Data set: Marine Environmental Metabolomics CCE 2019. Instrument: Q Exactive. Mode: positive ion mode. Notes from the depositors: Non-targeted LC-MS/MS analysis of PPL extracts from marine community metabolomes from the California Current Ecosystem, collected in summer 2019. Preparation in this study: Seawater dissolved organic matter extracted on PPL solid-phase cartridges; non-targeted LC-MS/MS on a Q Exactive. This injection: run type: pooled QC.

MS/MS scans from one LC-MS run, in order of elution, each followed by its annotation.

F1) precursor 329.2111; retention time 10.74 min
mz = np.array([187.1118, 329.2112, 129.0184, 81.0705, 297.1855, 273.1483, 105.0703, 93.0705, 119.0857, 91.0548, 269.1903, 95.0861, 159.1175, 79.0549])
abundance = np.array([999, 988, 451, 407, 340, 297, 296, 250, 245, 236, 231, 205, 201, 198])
Ion formula C21H29O3+; adduct and structure open.
Peak assignments: 329.2112 precursor; 297.1855 C20H25O2+ (loss of CH4O); 269.1903 C19H25O+ (loss of C2H4O2); 187.1118 C13H15O+; 159.1175 C12H15+; 119.0857 C9H11+; 105.0703 C8H9+; 95.0861 C7H11+; 93.0705 C7H9+; 91.0548 C7H7+; 81.0705 C6H9+; 79.0549 C6H7+

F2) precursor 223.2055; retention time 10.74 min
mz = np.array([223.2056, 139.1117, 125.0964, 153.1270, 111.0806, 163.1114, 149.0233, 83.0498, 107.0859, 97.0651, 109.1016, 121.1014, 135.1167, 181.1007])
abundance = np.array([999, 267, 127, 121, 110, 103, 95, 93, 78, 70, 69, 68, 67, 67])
C15H27O+; most likely C15H26O as [M+H]+. No structure assigned.
Peak assignments: 223.2056 precursor; 153.1270 C10H17O+ (loss of C5H10); 139.1117 C9H15O+ (loss of C6H12); 135.1167 C10H15+ (loss of C5H12O); 125.0964 C8H13O+ (loss of C7H14); 121.1014 C9H13+; 111.0806 C7H11O+; 109.1016 C8H13+; 107.0859 C8H11+; 97.0651 C6H9O+; 83.0498 C5H7O+

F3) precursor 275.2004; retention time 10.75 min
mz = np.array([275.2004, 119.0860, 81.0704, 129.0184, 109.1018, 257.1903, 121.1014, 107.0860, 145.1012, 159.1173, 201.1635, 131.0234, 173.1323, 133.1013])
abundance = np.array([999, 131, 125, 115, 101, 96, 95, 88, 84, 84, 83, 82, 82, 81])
Ion formula C18H27O2+; adduct and structure open.
Peak assignments: 275.2004 precursor; 257.1903 C18H25O+ (loss of H2O); 201.1635 C15H21+ (loss of C3H6O2); 173.1323 C13H17+; 159.1173 C12H15+; 121.1014 C9H13+; 119.0860 C9H11+; 109.1018 C8H13+; 107.0860 C8H11+; 81.0704 C6H9+

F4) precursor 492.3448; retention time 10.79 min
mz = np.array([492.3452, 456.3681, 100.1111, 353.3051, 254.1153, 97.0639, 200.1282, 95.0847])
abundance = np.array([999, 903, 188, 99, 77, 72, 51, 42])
Unassigned.

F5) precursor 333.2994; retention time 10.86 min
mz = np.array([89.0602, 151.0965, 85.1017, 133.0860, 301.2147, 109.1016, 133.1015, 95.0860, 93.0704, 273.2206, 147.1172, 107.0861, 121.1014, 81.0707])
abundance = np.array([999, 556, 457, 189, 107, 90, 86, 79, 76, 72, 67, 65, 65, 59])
C19H41O4+; most likely C19H40O4 as [M+H]+. No structure assigned.
Chance of each structure for C19H40O4 [M+H]+: 2-[2-(2-tridecoxyethoxy)ethoxy]ethanol, CCCCCCCCCCCCCOCCOCCOCCO: 51%; not listed: 49%
Peak assignments: 151.0965 C6H15O4+; 147.1172 C11H15+; 121.1014 C9H13+; 109.1016 C8H13+; 107.0861 C8H11+; 95.0860 C7H11+; 93.0704 C7H9+; 85.1017 C6H13+; 81.0707 C6H9+

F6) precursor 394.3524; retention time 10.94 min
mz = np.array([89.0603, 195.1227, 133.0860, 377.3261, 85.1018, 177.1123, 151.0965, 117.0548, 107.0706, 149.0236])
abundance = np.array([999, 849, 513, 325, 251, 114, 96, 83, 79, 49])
C21H48NO5+; most likely C21H44O5 as [M+NH4]+. No structure assigned.
Chance of each structure for C21H44O5 [M+NH4]+: 2-[2-[2-(2-tridecoxyethoxy)ethoxy]ethoxy]ethanol, CCCCCCCCCCCCCOCCOCCOCCOCCO: 13%; 2-[2-[2-(2-tridecan-7-yloxyethoxy)ethoxy]ethoxy]ethanol, CCCCCCC(CCCCCC)OCCOCCOCCOCCO: 6%; CCCCCCCCCCCC(C)OCCOCCOCCOCCO (in silico): 4%; not listed: 77%
Peak assignments: 195.1227 C8H19O5+; 151.0965 C6H15O4+; 117.0548 C5H9O3+; 107.0706 C4H11O3+; 85.1018 C6H13+

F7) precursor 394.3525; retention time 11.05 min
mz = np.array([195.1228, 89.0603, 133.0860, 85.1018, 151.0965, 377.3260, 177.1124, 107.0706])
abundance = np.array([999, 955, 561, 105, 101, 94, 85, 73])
C21H48NO5+; most likely C21H44O5 as [M+NH4]+. No structure assigned. Class: Organooxygen compounds.
Chance of each structure for C21H44O5 [M+NH4]+: 2-[2-[2-(2-tridecoxyethoxy)ethoxy]ethoxy]ethanol, CCCCCCCCCCCCCOCCOCCOCCOCCO: 13%; 2-[2-[2-(2-tridecan-7-yloxyethoxy)ethoxy]ethoxy]ethanol, CCCCCCC(CCCCCC)OCCOCCOCCOCCO: 6%; CCCCCCCCCCCC(C)OCCOCCOCCOCCO (in silico): 4%; not listed: 77%
Peak assignments: 195.1228 C8H19O5+; 151.0965 C6H15O4+; 107.0706 C4H11O3+; 85.1018 C6H13+

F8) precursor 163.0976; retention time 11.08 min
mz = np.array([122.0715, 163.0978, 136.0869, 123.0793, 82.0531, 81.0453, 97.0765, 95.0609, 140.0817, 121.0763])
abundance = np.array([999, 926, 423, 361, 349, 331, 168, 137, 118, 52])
Ion formula C8H11N4+; adduct and structure open.
Peak assignments: 163.0978 precursor; 136.0869 C7H10N3+ (loss of HCN); 123.0793 C6H9N3+•; 122.0715 C6H8N3+ (loss of C2H3N); 121.0763 C7H9N2+ (loss of CH2N2); 97.0765 C5H9N2+ (loss of C3H2N2); 95.0609 C5H7N2+ (loss of C3H4N2); 81.0453 C4H5N2+ (loss of C4H6N2)

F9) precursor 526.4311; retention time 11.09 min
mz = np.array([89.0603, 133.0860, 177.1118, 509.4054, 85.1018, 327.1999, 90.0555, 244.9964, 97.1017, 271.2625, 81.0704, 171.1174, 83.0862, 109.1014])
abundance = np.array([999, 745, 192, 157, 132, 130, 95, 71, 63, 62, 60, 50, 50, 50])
C27H60NO8+; most likely C27H56O8 as [M+NH4]+. No structure assigned. Class: Organooxygen compounds.
Chance of each structure for C27H56O8 [M+NH4]+: CCCCCCCCCCCCCOCCOCCOCCOCCOCCOCCOCCO: 19%; CCCCCCCCCCCC(C)OCCOCCOCCOCCOCCOCCOCCO (in silico): 10%; not listed: 71%
Peak assignments: 509.4054 C27H57O8+ (loss of NH3); 171.1174 C13H15+; 109.1014 C8H13+; 97.1017 C7H13+; 85.1018 C6H13+; 83.0862 C6H11+; 81.0704 C6H9+

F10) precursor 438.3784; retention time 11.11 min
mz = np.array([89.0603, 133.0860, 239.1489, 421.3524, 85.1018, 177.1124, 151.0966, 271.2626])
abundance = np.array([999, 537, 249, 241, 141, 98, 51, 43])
C23H52NO6+; most likely C23H48O6 as [M+NH4]+. No structure assigned. Class: Organooxygen compounds.
Chance of each structure for C23H48O6 [M+NH4]+: 2-[2-[2-[2-(2-tridecoxyethoxy)ethoxy]ethoxy]ethoxy]ethanol, CCCCCCCCCCCCCOCCOCCOCCOCCOCCO: 30%; not listed: 70%
Peak assignments: 239.1489 C10H23O6+; 151.0966 C6H15O4+; 85.1018 C6H13+

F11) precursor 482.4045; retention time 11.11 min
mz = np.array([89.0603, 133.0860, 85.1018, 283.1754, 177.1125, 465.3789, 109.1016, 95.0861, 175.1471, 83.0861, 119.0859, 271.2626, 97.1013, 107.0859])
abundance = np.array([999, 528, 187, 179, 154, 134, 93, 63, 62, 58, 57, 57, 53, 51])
C25H56NO7+; most likely C25H52O7 as [M+NH4]+. No structure assigned. Class: Organooxygen compounds.
Chance of each structure for C25H52O7 [M+NH4]+: CCCCCCCCCCCCCOCCOCCOCCOCCOCCOCCO: 30%; CC(C)CCCCCCCCCCOCCOCCOCCOCCOCCOCCO: 9%; not listed: 61%
Peak assignments: 465.3789 C25H53O7+ (loss of NH3); 283.1754 C12H27O7+; 119.0859 C9H11+; 109.1016 C8H13+; 107.0859 C8H11+; 97.1013 C7H13+; 95.0861 C7H11+; 85.1018 C6H13+; 83.0861 C6H11+

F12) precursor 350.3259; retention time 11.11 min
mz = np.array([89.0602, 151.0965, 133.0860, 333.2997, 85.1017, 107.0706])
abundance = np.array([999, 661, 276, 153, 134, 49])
C19H44NO4+; most likely C19H40O4 as [M+NH4]+. No structure assigned. Class: Organooxygen compounds.
Chance of each structure for C19H40O4 [M+NH4]+: 2-[2-(2-tridecoxyethoxy)ethoxy]ethanol, CCCCCCCCCCCCCOCCOCCOCCO: 53%; not listed: 47%
Peak assignments: 151.0965 C6H15O4+; 107.0706 C4H11O3+; 85.1017 C6H13+

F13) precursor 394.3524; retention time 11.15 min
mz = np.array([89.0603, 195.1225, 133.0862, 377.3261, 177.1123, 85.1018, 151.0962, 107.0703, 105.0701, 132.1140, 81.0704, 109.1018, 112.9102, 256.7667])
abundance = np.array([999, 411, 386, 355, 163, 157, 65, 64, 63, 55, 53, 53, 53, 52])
C21H48NO5+; most likely C21H44O5 as [M+NH4]+. No structure assigned. Class: Organooxygen compounds.
Chance of each structure for C21H44O5 [M+NH4]+: 2-[2-[2-(2-tridecoxyethoxy)ethoxy]ethoxy]ethanol, CCCCCCCCCCCCCOCCOCCOCCOCCO: 13%; 2-[2-[2-(2-tridecan-7-yloxyethoxy)ethoxy]ethoxy]ethanol, CCCCCCC(CCCCCC)OCCOCCOCCOCCO: 6%; CCCCCCCCCCCC(C)OCCOCCOCCOCCO (in silico): 4%; not listed: 77%
Peak assignments: 195.1225 C8H19O5+; 151.0962 C6H15O4+; 109.1018 C8H13+; 107.0703 C4H11O3+; 105.0701 C8H9+; 85.1018 C6H13+; 81.0704 C6H9+

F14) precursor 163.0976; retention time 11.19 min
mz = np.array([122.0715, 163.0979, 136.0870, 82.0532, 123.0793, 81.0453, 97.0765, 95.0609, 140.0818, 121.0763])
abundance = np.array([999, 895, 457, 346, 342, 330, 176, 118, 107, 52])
Ion formula C8H11N4+; adduct and structure open.
Peak assignments: 163.0979 precursor; 136.0870 C7H10N3+ (loss of HCN); 123.0793 C6H9N3+•; 122.0715 C6H8N3+ (loss of C2H3N); 121.0763 C7H9N2+ (loss of CH2N2); 97.0765 C5H9N2+ (loss of C3H2N2); 95.0609 C5H7N2+ (loss of C3H4N2); 81.0453 C4H5N2+ (loss of C4H6N2)

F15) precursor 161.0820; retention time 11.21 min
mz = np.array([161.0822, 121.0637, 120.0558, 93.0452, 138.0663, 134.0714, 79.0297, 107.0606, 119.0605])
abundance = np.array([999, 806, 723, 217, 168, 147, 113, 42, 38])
Ion formula C8H9N4+; adduct and structure open.
Peak assignments: 161.0822 precursor; 134.0714 C7H8N3+ (loss of HCN); 121.0637 C6H7N3+•; 120.0558 C6H6N3+ (loss of C2H3N); 119.0605 C7H7N2+ (loss of CH2N2); 107.0606 C6H7N2+ (loss of C2H2N2); 93.0452 C5H5N2+ (loss of C3H4N2); 79.0297 C4H3N2+ (loss of C4H6N2)

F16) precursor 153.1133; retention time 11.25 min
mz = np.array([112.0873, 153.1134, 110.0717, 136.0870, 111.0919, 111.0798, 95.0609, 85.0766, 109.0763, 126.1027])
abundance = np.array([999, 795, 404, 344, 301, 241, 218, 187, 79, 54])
Ion formula C7H13N4+; adduct and structure open.
Peak assignments: 153.1134 precursor; 136.0870 C7H10N3+ (loss of NH3); 126.1027 C6H12N3+ (loss of HCN); 112.0873 C5H10N3+ (loss of C2H3N); 111.0919 C6H11N2+ (loss of CH2N2); 110.0717 C5H8N3+ (loss of C2H5N); 109.0763 C6H9N2+ (loss of CH4N2); 95.0609 C5H7N2+ (loss of C2H6N2); 85.0766 C4H9N2+ (loss of C3H4N2)

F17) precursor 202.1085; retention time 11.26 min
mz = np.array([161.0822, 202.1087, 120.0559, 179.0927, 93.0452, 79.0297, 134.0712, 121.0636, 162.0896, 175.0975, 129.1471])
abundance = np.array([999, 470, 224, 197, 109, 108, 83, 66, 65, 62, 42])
Ion formula C10H12N5+; adduct and structure open.
Peak assignments: 202.1087 precursor; 175.0975 C9H11N4+ (loss of HCN); 161.0822 C8H9N4+ (loss of C2H3N); 134.0712 C7H8N3+ (loss of C3H4N2); 120.0559 C6H6N3+ (loss of C4H6N2); 93.0452 C5H5N2+; 79.0297 C4H3N2+

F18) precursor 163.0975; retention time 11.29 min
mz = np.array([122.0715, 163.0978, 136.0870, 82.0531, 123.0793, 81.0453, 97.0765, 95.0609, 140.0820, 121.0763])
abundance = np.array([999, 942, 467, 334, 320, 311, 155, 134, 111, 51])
Ion formula C8H11N4+; adduct and structure open.
Peak assignments: 163.0978 precursor; 136.0870 C7H10N3+ (loss of HCN); 123.0793 C6H9N3+•; 122.0715 C6H8N3+ (loss of C2H3N); 121.0763 C7H9N2+ (loss of CH2N2); 97.0765 C5H9N2+ (loss of C3H2N2); 95.0609 C5H7N2+ (loss of C3H4N2); 81.0453 C4H5N2+ (loss of C4H6N2)

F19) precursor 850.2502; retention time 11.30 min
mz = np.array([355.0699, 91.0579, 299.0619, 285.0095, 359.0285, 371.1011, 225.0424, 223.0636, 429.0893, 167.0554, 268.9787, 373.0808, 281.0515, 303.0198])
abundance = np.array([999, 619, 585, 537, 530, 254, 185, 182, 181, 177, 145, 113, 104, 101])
No annotation.

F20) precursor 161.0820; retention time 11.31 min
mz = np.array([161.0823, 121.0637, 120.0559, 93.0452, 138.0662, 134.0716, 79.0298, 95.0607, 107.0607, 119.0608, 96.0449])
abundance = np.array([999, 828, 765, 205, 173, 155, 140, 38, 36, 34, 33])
Ion formula C8H9N4+; adduct and structure open.
Peak assignments: 161.0823 precursor; 134.0716 C7H8N3+ (loss of HCN); 121.0637 C6H7N3+•; 120.0559 C6H6N3+ (loss of C2H3N); 119.0608 C7H7N2+ (loss of CH2N2); 107.0607 C6H7N2+ (loss of C2H2N2); 95.0607 C5H7N2+ (loss of C3H2N2); 93.0452 C5H5N2+ (loss of C3H4N2); 79.0298 C4H3N2+ (loss of C4H6N2)

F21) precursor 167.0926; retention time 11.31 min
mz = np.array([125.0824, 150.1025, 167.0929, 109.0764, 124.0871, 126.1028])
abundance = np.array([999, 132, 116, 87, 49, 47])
C7H11N4O+; most likely C7H10N4O as [M+H]+. No structure assigned. Class: Organonitrogen compounds.
Chance of each structure for C7H10N4O [M+H]+: CC(=O)Nc1nc(C)nc(C)n1 (in silico): 9%; CC(=O)Nc1nnc(C)c(C)n1 (in silico): 5%; N-(4-amino-2-methylpyrimidin-5-yl)acetamide, CC(=O)Nc1cnc(C)nc1N: 4%; not listed: 82%
Peak assignments: 167.0929 precursor; 125.0824 C5H9N4+ (loss of C2H2O); 124.0871 C6H10N3+ (loss of HNCO); 109.0764 C6H9N2+ (loss of CH2N2O)

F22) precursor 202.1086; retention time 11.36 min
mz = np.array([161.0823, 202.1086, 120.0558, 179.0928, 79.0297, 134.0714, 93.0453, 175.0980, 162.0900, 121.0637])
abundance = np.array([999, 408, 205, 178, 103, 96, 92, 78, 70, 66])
Ion formula C10H12N5+; adduct and structure open.
Peak assignments: 202.1086 precursor; 175.0980 C9H11N4+ (loss of HCN); 161.0823 C8H9N4+ (loss of C2H3N); 134.0714 C7H8N3+ (loss of C3H4N2); 120.0558 C6H6N3+ (loss of C4H6N2); 93.0453 C5H5N2+; 79.0297 C4H3N2+

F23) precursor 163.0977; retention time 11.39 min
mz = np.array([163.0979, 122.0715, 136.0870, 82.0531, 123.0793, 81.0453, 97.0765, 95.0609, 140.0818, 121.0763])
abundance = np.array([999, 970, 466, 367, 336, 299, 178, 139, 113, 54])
Ion formula C8H11N4+; adduct and structure open.
Peak assignments: 163.0979 precursor; 136.0870 C7H10N3+ (loss of HCN); 123.0793 C6H9N3+•; 122.0715 C6H8N3+ (loss of C2H3N); 121.0763 C7H9N2+ (loss of CH2N2); 97.0765 C5H9N2+ (loss of C3H2N2); 95.0609 C5H7N2+ (loss of C3H4N2); 81.0453 C4H5N2+ (loss of C4H6N2)

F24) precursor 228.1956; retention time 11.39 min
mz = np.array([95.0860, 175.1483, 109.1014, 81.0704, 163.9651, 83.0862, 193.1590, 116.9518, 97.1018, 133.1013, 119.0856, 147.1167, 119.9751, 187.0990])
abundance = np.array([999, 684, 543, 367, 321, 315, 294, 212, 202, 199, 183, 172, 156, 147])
Ion formula C13H26NO2+; adduct and structure open. Class: Fatty Acyls.
Peak assignments: 193.1590 C13H21O+ (loss of H2O + NH3); 175.1483 C13H19+ (loss of 2 H2O + NH3); 147.1167 C11H15+ (loss of C2H11NO2); 119.0856 C9H11+; 109.1014 C8H13+; 97.1018 C7H13+; 95.0860 C7H11+; 83.0862 C6H11+; 81.0704 C6H9+

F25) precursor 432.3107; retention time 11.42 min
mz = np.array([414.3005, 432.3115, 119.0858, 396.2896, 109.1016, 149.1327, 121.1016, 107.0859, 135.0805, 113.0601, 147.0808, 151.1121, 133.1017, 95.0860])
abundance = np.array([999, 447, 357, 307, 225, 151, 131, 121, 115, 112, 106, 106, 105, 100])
Ion formula C26H42NO4+; adduct and structure open.
Peak assignments: 432.3115 precursor; 414.3005 C26H40NO3+ (loss of H2O); 151.1121 C10H15O+; 149.1327 C11H17+; 147.0808 C10H11O+; 135.0805 C9H11O+; 121.1016 C9H13+; 119.0858 C9H11+; 113.0601 C6H9O2+; 109.1016 C8H13+; 107.0859 C8H11+; 95.0860 C7H11+

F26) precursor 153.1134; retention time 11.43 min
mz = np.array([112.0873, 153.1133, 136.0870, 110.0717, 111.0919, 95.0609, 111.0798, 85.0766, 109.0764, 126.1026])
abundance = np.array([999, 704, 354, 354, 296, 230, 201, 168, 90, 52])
Ion formula C7H13N4+; adduct and structure open.
Peak assignments: 153.1133 precursor; 136.0870 C7H10N3+ (loss of NH3); 126.1026 C6H12N3+ (loss of HCN); 112.0873 C5H10N3+ (loss of C2H3N); 111.0919 C6H11N2+ (loss of CH2N2); 110.0717 C5H8N3+ (loss of C2H5N); 109.0764 C6H9N2+ (loss of CH4N2); 95.0609 C5H7N2+ (loss of C2H6N2); 85.0766 C4H9N2+ (loss of C3H4N2)

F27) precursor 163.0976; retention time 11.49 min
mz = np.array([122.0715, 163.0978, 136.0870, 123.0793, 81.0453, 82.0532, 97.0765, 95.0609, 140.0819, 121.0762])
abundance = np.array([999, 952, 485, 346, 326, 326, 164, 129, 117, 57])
Ion formula C8H11N4+; adduct and structure open.
Peak assignments: 163.0978 precursor; 136.0870 C7H10N3+ (loss of HCN); 123.0793 C6H9N3+•; 122.0715 C6H8N3+ (loss of C2H3N); 121.0762 C7H9N2+ (loss of CH2N2); 97.0765 C5H9N2+ (loss of C3H2N2); 95.0609 C5H7N2+ (loss of C3H4N2); 81.0453 C4H5N2+ (loss of C4H6N2)

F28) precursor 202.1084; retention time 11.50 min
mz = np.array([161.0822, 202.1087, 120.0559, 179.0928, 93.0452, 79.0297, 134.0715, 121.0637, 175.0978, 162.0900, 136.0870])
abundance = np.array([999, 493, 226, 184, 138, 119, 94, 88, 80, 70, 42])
Ion formula C10H12N5+; adduct and structure open.
Peak assignments: 202.1087 precursor; 175.0978 C9H11N4+ (loss of HCN); 161.0822 C8H9N4+ (loss of C2H3N); 136.0870 C7H10N3+ (loss of C3H2N2); 134.0715 C7H8N3+ (loss of C3H4N2); 120.0559 C6H6N3+ (loss of C4H6N2); 93.0452 C5H5N2+; 79.0297 C4H3N2+

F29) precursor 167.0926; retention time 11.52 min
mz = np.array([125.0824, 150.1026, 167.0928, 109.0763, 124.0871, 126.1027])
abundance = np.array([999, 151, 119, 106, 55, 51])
C7H11N4O+; most likely C7H10N4O as [M+H]+. No structure assigned. Class: Organonitrogen compounds.
Chance of each structure for C7H10N4O [M+H]+: CC(=O)Nc1nc(C)nc(C)n1 (in silico): 6%; CC(=O)Nc1nnc(C)c(C)n1 (in silico): 5%; N-[6-(methylamino)pyrimidin-4-yl]acetamide, CNc1cc(NC(C)=O)ncn1: 4%; not listed: 85%
Peak assignments: 167.0928 precursor; 125.0824 C5H9N4+ (loss of C2H2O); 124.0871 C6H10N3+ (loss of HNCO); 109.0763 C6H9N2+ (loss of CH2N2O)

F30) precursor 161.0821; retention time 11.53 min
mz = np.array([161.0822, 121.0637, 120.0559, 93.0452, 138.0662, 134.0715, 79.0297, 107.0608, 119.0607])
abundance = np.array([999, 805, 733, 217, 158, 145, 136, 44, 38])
Ion formula C8H9N4+; adduct and structure open.
Peak assignments: 161.0822 precursor; 134.0715 C7H8N3+ (loss of HCN); 121.0637 C6H7N3+•; 120.0559 C6H6N3+ (loss of C2H3N); 119.0607 C7H7N2+ (loss of CH2N2); 107.0608 C6H7N2+ (loss of C2H2N2); 93.0452 C5H5N2+ (loss of C3H4N2); 79.0297 C4H3N2+ (loss of C4H6N2)

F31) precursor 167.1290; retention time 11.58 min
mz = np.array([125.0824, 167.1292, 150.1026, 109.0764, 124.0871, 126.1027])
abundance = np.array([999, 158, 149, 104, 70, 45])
C8H15N4+; most likely C8H14N4 as [M+H]+. No structure assigned.
Peak assignments: 167.1292 precursor; 150.1026 C8H12N3+ (loss of NH3); 126.1027 C6H12N3+ (loss of C2H3N); 125.0824 C5H9N4+ (loss of C3H6); 124.0871 C6H10N3+ (loss of C2H5N); 109.0764 C6H9N2+ (loss of C2H6N2)

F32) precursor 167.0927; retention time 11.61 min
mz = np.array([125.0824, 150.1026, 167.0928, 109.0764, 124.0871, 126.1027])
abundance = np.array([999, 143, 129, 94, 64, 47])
Ion formula C7H11N4O+; adduct and structure open.
Peak assignments: 167.0928 precursor; 125.0824 C5H9N4+ (loss of C2H2O); 124.0871 C6H10N3+ (loss of HNCO); 109.0764 C6H9N2+ (loss of CH2N2O)

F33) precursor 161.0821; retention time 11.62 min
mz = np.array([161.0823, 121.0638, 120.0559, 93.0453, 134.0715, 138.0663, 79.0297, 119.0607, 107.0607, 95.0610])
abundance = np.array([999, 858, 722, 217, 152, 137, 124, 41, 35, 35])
Ion formula C8H9N4+; adduct and structure open.
Peak assignments: 161.0823 precursor; 134.0715 C7H8N3+ (loss of HCN); 121.0638 C6H7N3+•; 120.0559 C6H6N3+ (loss of C2H3N); 119.0607 C7H7N2+ (loss of CH2N2); 107.0607 C6H7N2+ (loss of C2H2N2); 95.0610 C5H7N2+ (loss of C3H2N2); 93.0453 C5H5N2+ (loss of C3H4N2); 79.0297 C4H3N2+ (loss of C4H6N2)
